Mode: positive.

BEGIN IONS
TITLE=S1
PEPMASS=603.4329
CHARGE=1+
603.4329 100 precursor
585.4224 38 C35H57N2O5+ (H2O lost)
264.2305 26 C17H30NO+
246.2201 18 C17H28N+
567.4121 11 C35H55N2O4+ (2 H2O lost)
508.3753 4 C33H50NO3+ (C2H9NO3 lost)
526.3856 3 C33H52NO4+ (C2H7NO2 lost)
140.1060 3 C8H14NO+
153.1138 3
96.0801 2 C6H10N+
END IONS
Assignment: The ion is C35H59N2O6+. (p = 0.98). tR 6.1 min.

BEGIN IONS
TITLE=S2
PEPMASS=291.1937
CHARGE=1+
151.0744 100 C9H11O2+
207.1366 51 C13H19O2+ (C5H8O lost)
291.1945 46 precursor
121.0639 41 C8H9O+
109.1005 38 C8H13+
189.1261 36 C13H17O+
273.1830 26 C18H25O2+ (H2O lost)
111.0797 21 C7H11O+
93.0693 17 C7H9+
179.1054 16 C11H15O2+
END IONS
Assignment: The ion is C18H27O3+. (p = 0.99). tR 6.2 min.

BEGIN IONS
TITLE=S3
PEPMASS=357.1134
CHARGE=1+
297.0926 100 C12H18NaO7+ (C2H4O2 lost)
357.1134 72 precursor
159.0642 25 C7H11O4+
237.0718 11 C10H14NaO5+
275.1107 5 C12H19O7+ (C2H3NaO2 lost)
117.0538 3
END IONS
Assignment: C14H22NaO9+; most likely C14H22O9 as [M+Na]+. No structure assigned. (p = 1.00). tR 6.2 min.
Candidates for C14H22O9 [M+Na]+, with the chance of each: [2-acetyloxy-3-(2,3-diacetyloxypropoxy)propyl] acetate, CC(=O)OCC(COCC(COC(C)=O)OC(C)=O)OC(C)=O (0.43); CC(=O)OCC(COC(C)=O)OCC(COC(C)=O)OC(C)=O (0.13); CC(=O)OCC(COC(C)=O)OC(COC(C)=O)COC(C)=O (0.09); other (0.35)

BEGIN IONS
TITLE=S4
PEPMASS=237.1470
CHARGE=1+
237.1468 100 precursor
159.1157 24 C12H15+ (C2H6O3 lost)
181.0845 14 C10H13O3+ (C4H8 lost)
219.1364 8 C14H19O2+ (H2O lost)
163.0741 8 C10H11O2+ (C4H10O lost)
177.1260 7 C12H17O+ (C2H4O2 lost)
137.0586 5 C8H9O2+
121.0638 4 C8H9O+
135.0793 4 C9H11O+
109.0640 3 C7H9O+
END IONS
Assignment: The ion is C14H21O3+. (p = 1.00). tR 6.3 min.

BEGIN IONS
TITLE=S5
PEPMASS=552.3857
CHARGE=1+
552.3859 100 precursor
516.3644 67 C31H50NO5+ (2 H2O lost)
534.3750 45 C31H52NO6+ (H2O lost)
498.3540 42 C31H48NO4+ (3 H2O lost)
480.3438 9 C31H46NO3+ (H8O4 lost)
98.0941 7
206.1524 4 C13H20NO+
164.1421 3
150.1267 2
290.2092 2
END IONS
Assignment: The ion is C31H54NO7+. (p = 0.99). tR 6.6 min.

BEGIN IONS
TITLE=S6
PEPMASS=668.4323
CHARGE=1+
668.4342 100 precursor
88.0387 28 C3H6NO2+
650.4225 15 C36H60NO9+ (H2O lost)
121.1003 11 C9H13+
298.1993 10 C16H28NO4+
107.0848 8 C8H11+
111.0796 8 C7H11O+
280.1886 7 C16H26NO3+
155.1056 6 C9H15O2+
175.1468 6 C13H19+
END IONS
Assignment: The ion is C36H62NO10+. (p = 0.99). tR 6.7 min.

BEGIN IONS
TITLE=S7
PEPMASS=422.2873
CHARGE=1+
303.1933 100 C19H27O3+
175.0741 63 C11H11O2+
107.0847 58 C8H11+
179.1053 47 C11H15O2+
177.0897 46 C11H13O2+
109.1004 44 C8H13+
285.1828 40
85.0643 33 C5H9O+
81.0694 33 C6H9+
165.0898 30 C10H13O2+
END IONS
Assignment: The ion is C24H40NO5+. (p = 0.94). tR 6.8 min.

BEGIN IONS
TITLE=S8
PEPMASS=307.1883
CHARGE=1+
151.0743 100 C9H11O2+
207.1365 43 C13H19O2+
189.1260 26 C13H17O+
307.1877 19 precursor
123.0795 12 C8H11O+
109.0640 7 C7H9O+
289.1778 6 C18H25O3+ (H2O lost)
249.1465 4
213.1257 4
127.0744 4
END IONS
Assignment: The ion is C18H27O4+. (p = 0.97). tR 6.8 min.

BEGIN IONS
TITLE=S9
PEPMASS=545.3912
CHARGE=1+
545.3911 100 precursor
501.4019 20 C31H53N2O3+ (CO2 lost)
135.0795 20 C9H11O+
341.2050 15 C17H29N2O5+
278.2459 14 C18H32NO+
527.3818 13 C32H51N2O4+ (H2O lost)
477.3247 11
334.2717 9 C21H36NO2+
138.1267 8 C9H16N+
352.2823 8 C21H38NO3+
END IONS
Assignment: Best ion formula, uncertain: C32H53N2O5+. (p = 0.79). tR 6.8 min.

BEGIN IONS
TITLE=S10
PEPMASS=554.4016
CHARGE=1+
554.4028 100 precursor
536.3912 25 C31H54NO6+ (H2O lost)
518.3804 21 C31H52NO5+ (2 H2O lost)
156.1009 14 C8H14NO2+
312.2148 14 C17H30NO4+
238.1786 9 C14H24NO2+
462.3542 9 C28H48NO4+ (C3H8O3 lost)
444.3441 9 C28H46NO3+
95.0849 8 C7H11+
500.3700 7 C31H50NO4+ (3 H2O lost)
END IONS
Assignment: C31H56NO7+; most likely C31H55NO7 as [M+H]+. No structure assigned. (p = 0.89). tR 6.8 min.

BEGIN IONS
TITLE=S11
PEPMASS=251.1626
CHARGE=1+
251.1621 100 precursor
163.1106 69 C11H15O+ (C4H8O2 lost)
125.0589 44 C7H9O2+
181.1210 32 C11H17O2+ (C4H6O lost)
151.0743 30 C9H11O2+
233.1521 13 C15H21O2+ (H2O lost)
195.1003 13 C11H15O3+ (C4H8 lost)
121.1004 8 C9H13+
145.1001 8 C11H13+
107.0848 7 C8H11+
END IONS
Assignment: C15H23O3+; most likely C15H22O3 as [M+H]+. No structure assigned. (p = 0.88). tR 6.9 min.

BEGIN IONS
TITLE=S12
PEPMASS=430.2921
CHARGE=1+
430.2901 100 precursor
96.0801 85 C6H10N+
112.0749 79 C6H10NO+
109.0641 18 C7H9O+
95.0485 18 C6H7O+
326.2817 14 C23H36N+
107.0848 14 C8H11+
93.0694 14 C7H9+
121.1003 12 C9H13+
109.1005 12 C8H13+
END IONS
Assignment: The ion is C26H40NO4+. (p = 1.00). tR 6.9 min.

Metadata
Source given for the study: environmental samples
Mass spectrometer: Q Exactive
This injection: bloom: 1; material: sea spray aerosol; setting: BEAST 2018 mesocosm experiment
Dataset: Non-targted MS/MS of Seaspray Aerosols amd DOM from BEAST 2018 experiment
